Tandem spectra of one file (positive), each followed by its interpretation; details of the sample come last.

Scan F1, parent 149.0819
strong (>30%): 67.0291 [C3H3N2+ loss of C4H6N2] 149.0814 [C7H9N4+ precursor]
medium (5-30%): 103.0540 107.0603 [C6H7N2+ loss of CH2N2] 108.0555 [C5H6N3+ loss of C2H3N] 108.0680 [C6H8N2+•] 109.0760 [C6H9N2+ loss of CN2] 122.0710 [C6H8N3+ loss of HCN] 133.0757 140.0818
Assignment: Composition C7H9N4+; not identified further. Retention time: 10.3 min.

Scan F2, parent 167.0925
strong (>30%): 125.0819 [C5H9N4+ loss of C2H2O]
medium (5-30%): 83.0602 [C4H7N2+ loss of C3H4N2O] 109.0759 [C6H9N2+ loss of CH2N2O] 124.0867 [C6H10N3+ loss of HNCO] 126.1023 150.1022 167.0925 [C7H11N4O+ precursor]
weak (<5%): 59.0605 85.0758 111.0915
Assignment: Likely formula C7H10N4O ([M+H]+, ion C7H11N4O+). Retention time: 10.3 min.
Ranked candidates for C7H10N4O [M+H]+: 6% CC(=O)Nc1nc(C)nc(C)n1 (in silico) | 5% CC(=O)Nc1nnc(C)c(C)n1 (in silico) | 4% N-[6-(methylamino)pyrimidin-4-yl]acetamide, CNc1cc(NC(C)=O)ncn1 | 85% none of these

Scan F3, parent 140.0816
strong (>30%): 98.0711 [C4H8N3+ loss of C2H2O] 122.0710 [C6H8N3+ loss of H2O] 140.0815 [C6H10N3O+ precursor]
medium (5-30%): 58.0289 [C2H4NO+ loss of C4H6N2] 58.0653 [C3H8N+ loss of C3H2N2O] 97.0759 [C5H9N2+ loss of HNCO] 99.0551 [C4H7N2O+ loss of C2H3N] 99.0914 112.0867 [C5H10N3+ loss of CO] 116.9717
Assignment: Composition C6H10N3O+; not identified further. Retention time: 10.3 min.

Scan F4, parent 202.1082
strong (>30%): 161.0819 [C8H9N4+ loss of C2H3N] 202.1082 [C10H12N5+ precursor]
medium (5-30%): 62.0602 102.0912 120.0553 [C6H6N3+ loss of C4H6N2] 138.0659 160.0742 [C8H8N4+•] 165.0908 179.0922 185.0594
Assignment: Composition C10H12N5+; not identified further. Retention time: 10.3 min.

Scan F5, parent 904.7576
strong (>30%): 67.0542 [C5H7+] 71.0854 [C5H11+] 81.0697 [C6H9+] 83.0854 [C6H11+] 93.0697 [C7H9+] 95.0853 [C7H11+] 109.1010 [C8H13+] 277.2154 [C18H29O2+] 575.5021 [C37H67O4+] 613.4794
Assignment: Tentative composition C55H102NO8+. Retention time: 10.3 min.

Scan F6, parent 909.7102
strong (>30%): 909.7114 [C55H98NaO8+ precursor]
medium (5-30%): 67.0542 [C5H7+] 81.0697 [C6H9+] 95.0853 [C7H11+] 109.1009 [C8H13+] 333.2024 [C18H30NaO4+] 335.2183 [C18H32NaO4+] 613.4781 [C37H66NaO5+] 629.4703 653.4731 [C39H66NaO6+]
Assignment: Tentative composition C55H98NaO8+. Retention time: 10.4 min.

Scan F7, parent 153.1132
strong (>30%): 89.0017 110.0711 [C5H8N3+ loss of C2H5N] 111.0200 111.0914 [C6H11N2+ loss of CH2N2] 112.0177 112.0867 [C5H10N3+ loss of C2H3N] 136.0866 [C7H10N3+ loss of NH3] 153.1131 [C7H13N4+ precursor]
medium (5-30%): 88.0040 111.0794
Assignment: Composition C7H13N4+; not identified further. Retention time: 10.5 min.

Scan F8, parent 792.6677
strong (>30%): 109.1010 [C8H13+] 493.3875 [C30H53O5+]
medium (5-30%): 67.0542 [C5H7+] 69.0698 [C5H9+] 81.0698 [C6H9+] 83.0853 [C6H11+] 95.0853 [C7H11+] 173.1169 [C9H17O3+] 494.3921 603.5332 [C39H71O4+]
Assignment: Tentative composition C48H90NO7+. Retention time: 10.5 min.

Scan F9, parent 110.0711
strong (>30%): 110.0711 [C5H8N3+ precursor]
medium (5-30%): 68.0494 [C4H6N+ loss of CH2N2] 69.0447 [C3H5N2+ loss of C2H3N] 70.0651 [C4H8N+ loss of CN2]
weak (<5%): 56.0497 [C3H6N+ loss of C2H2N2] 82.0650 83.0602 [C4H7N2+ loss of HCN] 88.0039 93.0445 [C5H5N2+ loss of NH3] 94.0649
Assignment: Composition C5H8N3+; not identified further. Retention time: 10.5 min.

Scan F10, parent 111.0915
strong (>30%): 111.0914 [C6H11N2+ precursor]
medium (5-30%): 68.0494 [C4H6N+ loss of C2H5N] 69.0447 [C3H5N2+ loss of C3H6] 70.0651 [C4H8N+ loss of C2H3N] 71.0603 [C3H7N2+ loss of C3H4]
weak (<5%): 83.0602 [C4H7N2+ loss of C2H4] 84.0806 [C5H10N+ loss of HCN] 85.0758 [C4H9N2+ loss of C2H2] 94.0649 [C6H8N+ loss of NH3] 95.0602 [C5H7N2+ loss of CH4]
Assignment: Composition C6H11N2+; not identified further. Retention time: 10.5 min.

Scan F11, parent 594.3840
strong (>30%): 114.0547 [C5H8NO2+] 157.0968 [C7H13N2O2+] 194.1172 [C11H16NO2+] 453.3059 [C23H41N4O5+] 481.2978 594.3859 [C30H52N5O7+ precursor]
medium (5-30%): 58.0653 [C3H8N+] 368.2531 [C19H34N3O4+] 439.2900 467.2858
Assignment: Tentative: Destruxin B (C30H51N5O7, [M+H]+), C(C)(C)C1C(=O)N(C)C(C)C(=O)NCCC(=O)OC(CC(C)C)C(=O)N2CCCC2C(=O)NC(C(C)CC)C(=O)N1C, or a close isomer. Retention time: 10.6 min.

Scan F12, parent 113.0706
strong (>30%): 83.0602 [C4H7N2+ loss of CH2O]
medium (5-30%): 54.0341 [C3H4N+ loss of C2H5NO] 69.0334 [C4H5O+ loss of CH4N2] 70.0651 [C4H8N+ loss of HNCO] 95.0602 [C5H7N2+ loss of H2O] 96.0806 113.0707 [C5H9N2O+ precursor]
weak (<5%): 71.0603 [C3H7N2+ loss of C2H2O] 72.0807 97.0758
Assignment: Likely formula C5H8N2O ([M+H]+, ion C5H9N2O+). Retention time: 10.7 min.
Ranked candidates for C5H8N2O [M+H]+: 28% 2H-pyrimidin-1-ylmethanol, OCN1C=CC=NC1 | 72% none of these

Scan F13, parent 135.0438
strong (>30%): 135.0439 [C8H7O2+ precursor]
medium (5-30%): 79.0541 [C6H7+ loss of C2O2] 95.0601 107.0490 [C7H7O+ loss of CO] 109.0760 123.0438 125.0595
weak (<5%): 93.0445 95.0492 96.0678
Assignment: Composition C8H7O2+; not identified further. Retention time: 10.7 min.

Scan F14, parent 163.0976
strong (>30%): 54.0341 [C3H4N+] 81.0446 [C4H5N2+ loss of C4H6N2] 82.0524 122.0711 [C6H8N3+ loss of C2H3N] 123.0791 [C6H9N3+•] 163.0975 [C8H11N4+ precursor]
medium (5-30%): 95.0602 [C5H7N2+ loss of C3H4N2] 121.0639 136.0867 [C7H10N3+ loss of HCN] 140.0816
Assignment: Composition C8H11N4+; not identified further. Retention time: 10.7 min.

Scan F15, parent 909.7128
strong (>30%): 909.7112 [C55H98NaO8+ precursor]
medium (5-30%): 67.0542 [C5H7+] 81.0698 [C6H9+] 93.0699 [C7H9+] 95.0854 [C7H11+] 109.1010 [C8H13+] 335.2186 [C18H32NaO4+] 613.4789 [C37H66NaO5+] 629.4741 653.4730 [C39H66NaO6+]
Assignment: Tentative composition C55H98NaO8+. Retention time: 10.8 min.

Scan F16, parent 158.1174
strong (>30%): 86.0962 [C5H12N+ loss of C3H4O2] 112.1119 [C7H14N+ loss of CH2O2]
medium (5-30%): 56.0497 [C3H6N+] 69.0698 [C5H9+ loss of C3H7NO2] 72.0807 [C4H10N+ loss of C4H6O2] 87.0551 102.0549 [C4H8NO2+ loss of C4H8] 102.0912 [C5H12NO+ loss of C3H4O] 116.1068 [C6H14NO+ loss of C2H2O] 158.1168 [C8H16NO2+ precursor]
Assignment: Likely formula C8H15NO2 ([M+H]+, ion C8H16NO2+). Retention time: 10.8 min.
Ranked candidates for C8H15NO2 [M+H]+: 12% 2-(ethenylamino)-4-methylpentanoic acid, C=CNC(CC(C)C)C(=O)O | 4% 2-methyl-4-(2-methylpropyl)-1,3-oxazolidin-5-one, CC(C)CC1NC(C)OC1=O | 84% none of these

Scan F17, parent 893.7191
strong (>30%): 67.0542 [C5H7+] 81.0698 [C6H9+] 93.0697 [C7H9+] 95.0853 [C7H11+] 109.1010 [C8H13+] 135.1166 [C10H15+] 179.1427 [C12H19O+] 277.2155 [C18H29O2+] 613.4797 893.7151 [C55H98NaO7+ precursor]
Assignment: Tentative composition C55H98NaO7+. Retention time: 10.8 min.

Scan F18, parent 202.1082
strong (>30%): 161.0818 [C8H9N4+ loss of C2H3N] 202.1080 [C10H12N5+ precursor]
medium (5-30%): 62.0601 102.0911 120.0553 [C6H6N3+ loss of C4H6N2] 138.0658 160.0741 [C8H8N4+•] 165.0908 179.0923 185.0595
Assignment: Composition C10H12N5+; not identified further. Retention time: 10.8 min.

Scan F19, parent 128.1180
strong (>30%): 111.0915 [C6H11N2+ loss of NH3]
medium (5-30%): 59.0606 [C2H7N2+ loss of C4H7N] 70.0651 [C4H8N+ loss of C2H6N2] 85.0759 [C4H9N2+ loss of C2H5N] 112.0947 128.1180 [C6H14N3+ precursor]
weak (<5%): 58.0653 71.0603 84.0807 86.0600
Assignment: Composition C6H14N3+; not identified further. Retention time: 10.9 min.
Ranked candidates for C6H13N3 [M+H]+: 10% 2-(2-methyl-4,5-dihydroimidazol-1-yl)ethanamine, CC1=NCCN1CCN | 90% none of these

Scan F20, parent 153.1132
strong (>30%): 111.0200 111.0915 [C6H11N2+ loss of CH2N2] 112.0177 112.0868 [C5H10N3+ loss of C2H3N] 136.0867 [C7H10N3+ loss of NH3] 153.1128 [C7H13N4+ precursor]
medium (5-30%): 70.0651 [C4H8N+ loss of C3H5N3] 95.0602 [C5H7N2+ loss of C2H6N2] 110.0711 [C5H8N3+ loss of C2H5N] 111.0795
Assignment: Composition C7H13N4+; not identified further. Retention time: 10.9 min.

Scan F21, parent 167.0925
strong (>30%): 125.0820 [C5H9N4+ loss of C2H2O]
medium (5-30%): 109.0758 [C6H9N2+ loss of CH2N2O] 124.0868 [C6H10N3+ loss of HNCO] 150.1023 167.0924 [C7H11N4O+ precursor]
weak (<5%): 59.0605 83.0602 [C4H7N2+ loss of C3H4N2O] 84.0807 126.0856 126.1023
Assignment: Likely formula C7H10N4O ([M+H]+, ion C7H11N4O+). Retention time: 10.9 min.
Ranked candidates for C7H10N4O [M+H]+: 6% CC(=O)Nc1nc(C)nc(C)n1 (in silico) | 5% CC(=O)Nc1nnc(C)c(C)n1 (in silico) | 4% N-[6-(methylamino)pyrimidin-4-yl]acetamide, CNc1cc(NC(C)=O)ncn1 | 85% none of these

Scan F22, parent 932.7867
strong (>30%): 67.0542 [C5H7+] 69.0698 [C5H9+] 81.0697 [C6H9+] 83.0854 [C6H11+] 95.0854 [C7H11+] 109.1010 [C8H13+] 121.1009 [C9H13+] 135.1165 [C10H15+] 601.5172 [C39H69O4+] 615.4955 [C39H67O5+]
Assignment: Tentative composition C57H106NO8+. Retention time: 11.0 min.

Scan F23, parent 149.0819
strong (>30%): 67.0291 [C3H3N2+ loss of C4H6N2] 149.0816 [C7H9N4+ precursor]
medium (5-30%): 107.0602 [C6H7N2+ loss of CH2N2] 108.0682 [C6H8N2+•] 109.0763 [C6H9N2+ loss of CN2] 122.0709 [C6H8N3+ loss of HCN]
weak (<5%): 103.0540 105.0697 108.0557 140.0816
Assignment: Composition C7H9N4+; not identified further. Retention time: 11.1 min.

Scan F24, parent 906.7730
strong (>30%): 67.0543 [C5H7+] 81.0698 [C6H9+] 83.0853 [C6H11+] 95.0854 [C7H11+] 109.1010 [C8H13+] 277.2154 [C18H29O2+] 491.3714 [C30H51O5+] 575.5021 [C37H67O4+] 577.5162 [C37H69O4+] 615.4966
Assignment: Tentative composition C55H104NO8+. Retention time: 11.1 min.

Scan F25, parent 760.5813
strong (>30%): 184.0730 [C5H15NO4P+]
medium (5-30%): 86.0962 [C5H12N+] 91.0572 167.0550 239.0945 299.0610 300.0618 301.0588 359.0270 361.0253
Assignment: Lipid: PC 34:1 (C42H82NO8P, [M+H]+). Retention time: 11.1 min.

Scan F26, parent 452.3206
strong (>30%): 89.0595 [C4H9O2+] 145.1219 [C8H17O2+] 155.0701 [C8H11O3+] 163.1326 [C8H19O3+] 217.1059 [C10H17O5+] 317.1949
medium (5-30%): 101.0960 [C6H13O+] 107.0702 [C4H11O3+] 182.1171 [C10H16NO2+] 255.1592
Assignment: Composition C22H46NO8+; not identified further. Retention time: 11.2 min.

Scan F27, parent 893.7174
strong (>30%): 67.0542 [C5H7+] 81.0697 [C6H9+] 93.0696 [C7H9+] 95.0853 [C7H11+] 109.1010 [C8H13+] 121.1009 [C9H13+] 135.1165 [C10H15+] 277.2154 [C18H29O2+] 613.4787 [C37H66NaO5+] 893.7161 [C55H98NaO7+ precursor]
Assignment: Tentative composition C55H98NaO7+. Retention time: 11.2 min.

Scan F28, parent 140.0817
strong (>30%): 98.0711 [C4H8N3+ loss of C2H2O] 122.0711 [C6H8N3+ loss of H2O] 140.0815 [C6H10N3O+ precursor]
medium (5-30%): 58.0289 [C2H4NO+ loss of C4H6N2] 95.0602 [C5H7N2+ loss of CH3NO] 97.0759 [C5H9N2+ loss of HNCO] 99.0551 [C4H7N2O+ loss of C2H3N] 99.0915 116.9716 123.0913
Assignment: Composition C6H10N3O+; not identified further. Retention time: 11.3 min.

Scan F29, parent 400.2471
strong (>30%): 196.0965 [C10H14NO3+] 201.1633 [C15H21+] 400.2437 [C24H34NO4+ precursor]
medium (5-30%): 73.0283 [C3H5O2+] 105.0697 [C8H9+] 107.0851 [C8H11+] 145.1008 [C11H13+] 178.0861 [C10H12NO2+] 200.0917 [C9H14NO4+] 382.2350
Assignment: Likely formula C24H33NO4 ([M+H]+, ion C24H34NO4+). Retention time: 11.3 min.
Ranked candidates for C24H33NO4 [M+H]+: 30% CC=CC=CC1C=CC2CC(C)CCC2C1(C)C(=O)C1C(=O)NC(C(C)O)C1=O | 20% CC=CC=CC1C=CC2CC(C)CCC2C1(C)C(O)=C1C(=O)C(CO)N(C)C1=O | 50% none of these

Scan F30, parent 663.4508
strong (>30%): 383.1397 [C22H24O4P+] 439.2018 [C26H32O4P+] 495.2650 [C30H40O4P+] 551.3277 [C34H48O4P+]
medium (5-30%): 57.0701 327.0760 440.2061 496.2685 552.3287 607.3896 [C38H56O4P+ loss of C4H8]
Assignment: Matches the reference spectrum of Tris(2,4-di-tert-butylphenyl)phosphate. Formula C42H63O4P, ion [M+H]+, structure CC(C)(C)c1ccc(OP(=O)(Oc2ccc(C(C)(C)C)cc2C(C)(C)C)Oc2ccc(C(C)(C)C)cc2C(C)(C)C)c(C(C)(C)C)c1. Retention time: 11.4 min.

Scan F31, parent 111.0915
strong (>30%): 111.0914 [C6H11N2+ precursor]
medium (5-30%): 68.0494 [C4H6N+ loss of C2H5N] 69.0447 [C3H5N2+ loss of C3H6] 70.0650 [C4H8N+ loss of C2H3N] 71.0602 [C3H7N2+ loss of C3H4] 94.0649 [C6H8N+ loss of NH3]
weak (<5%): 83.0602 [C4H7N2+ loss of C2H4] 84.0806 [C5H10N+ loss of HCN] 85.0758 [C4H9N2+ loss of C2H2] 95.0601 [C5H7N2+ loss of CH4]
Assignment: Composition C6H11N2+; not identified further. Retention time: 11.6 min.

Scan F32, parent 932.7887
strong (>30%): 67.0542 [C5H7+] 81.0697 [C6H9+] 83.0853 [C6H11+] 95.0853 [C7H11+] 109.1010 [C8H13+] 121.1009 [C9H13+] 135.1166 [C10H15+] 259.2048 [C18H27O+] 603.5310 615.4958 [C39H67O5+]
Assignment: Tentative composition C57H106NO8+. Retention time: 11.7 min.

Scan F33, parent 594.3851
strong (>30%): 114.0548 [C5H8NO2+] 157.0972 [C7H13N2O2+] 194.1172 [C11H16NO2+] 453.3070 [C23H41N4O5+]
medium (5-30%): 58.0654 [C3H8N+] 86.0598 [C4H8NO+] 100.1117 439.2911 481.2992 594.3838 [C30H52N5O7+ precursor]
Assignment: Tentative: Destruxin B (C30H51N5O7, [M+H]+), CCC(C)C1NC(=O)C2CCCN2C(=O)C(CC(C)C)OC(=O)CCNC(=O)C(C)N(C)C(=O)C(C(C)C)N(C)C1=O, or a close isomer. Retention time: 11.8 min.

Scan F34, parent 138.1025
strong (>30%): 138.1022 [C7H12N3+ precursor]
medium (5-30%): 56.0497 [C3H6N+ loss of C4H6N2] 95.0601 [C5H7N2+ loss of C2H5N] 96.0555 [C4H6N3+ loss of C3H6] 96.0807 [C6H10N+ loss of CH2N2] 97.0759 [C5H9N2+ loss of C2H3N] 111.0914 [C6H11N2+ loss of HCN] 120.0442 121.0758 [C7H9N2+ loss of NH3] 122.0713 [C6H8N3+ loss of CH4]
Assignment: Composition C7H12N3+; not identified further. Retention time: 11.8 min.

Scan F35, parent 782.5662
strong (>30%): 184.0730
medium (5-30%): 86.0962 [C5H12N+] 146.9814 [C2H5NaO4P+]
weak (<5%): 60.0809 95.0853 124.9995 185.0766 599.5002 723.4929 782.5641 [C42H82NNaO8P+ precursor]
Assignment: Composition C42H82NNaO8P+; not identified further. Retention time: 12.0 min.

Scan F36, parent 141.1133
strong (>30%): 112.0867 [C5H10N3+ loss of CH3N] 141.1131 [C6H13N4+ precursor]
medium (5-30%): 85.0758 [C4H9N2+ loss of C2H4N2] 98.0711 [C4H8N3+ loss of C2H5N]
weak (<5%): 58.0653 [C3H8N+ loss of C3H5N3] 71.0603 [C3H7N2+ loss of C3H6N2] 113.0900 116.9716 118.9671
Assignment: C6H12N4, seen as [M+H]+. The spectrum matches Methenamine, C1N2CN3CN1CN(C2)C3 (MSI level 2). Retention time: 12.1 min.

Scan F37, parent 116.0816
strong (>30%): 59.0605 [C2H7N2+ loss of C2H3NO] 71.0603 [C3H7N2+ loss of CH3NO]
medium (5-30%): 57.0701 70.0651 98.0963 116.0816 [C4H10N3O+ precursor]
weak (<5%): 58.0289 [C2H4NO+ loss of C2H6N2] 60.0639 72.0636 99.0550
Assignment: Likely formula C4H9N3O ([M+H]+, ion C4H10N3O+). Retention time: 12.1 min.
Ranked candidates for C4H9N3O [M+H]+: 13% 5-amino-1,3-diazinan-4-one, NC1CNCNC1=O | 87% none of these

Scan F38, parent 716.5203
strong (>30%): 306.2783 [C20H36NO+] 575.5016 [C37H67O4+]
medium (5-30%): 57.0701 [C4H9+] 71.0854 [C5H11+] 81.0697 [C6H9+] 95.0853 [C7H11+] 282.2785 [C18H36NO+] 307.2817 313.2728 [C19H37O3+] 576.5051
Assignment: Lipid: PE 34:2 (C39H74NO8P, [M+H]+). Retention time: 12.1 min.

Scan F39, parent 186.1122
strong (>30%): 57.0701 [C4H9+] 85.0283 [C4H5O2+] 102.0548 [C4H8NO2+ loss of C5H8O] 102.0912 [C5H12NO+ loss of C4H4O2] 119.9750
medium (5-30%): 81.0698 [C6H9+] 116.9515 118.9671 134.9621 145.0645
Assignment: Likely formula C9H15NO3 ([M+H]+, ion C9H16NO3+). Retention time: 12.4 min.
Ranked candidates for C9H15NO3 [M+H]+: 4% 2-methyl-N-(3-oxobutanoyl)butanamide, CCC(C)C(=O)NC(=O)CC(C)=O | 3% N-(3-oxobutanoyl)pentanamide, CCCCC(=O)NC(=O)CC(C)=O | 3% CC(=O)CC(=O)NC(=O)CC(C)C (in silico) | 90% none of these

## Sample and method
MS platform: Q Exactive
Run type: blank
Method: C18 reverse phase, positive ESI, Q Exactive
Dataset: Chemical and Genetic Fungal Diversity
Repository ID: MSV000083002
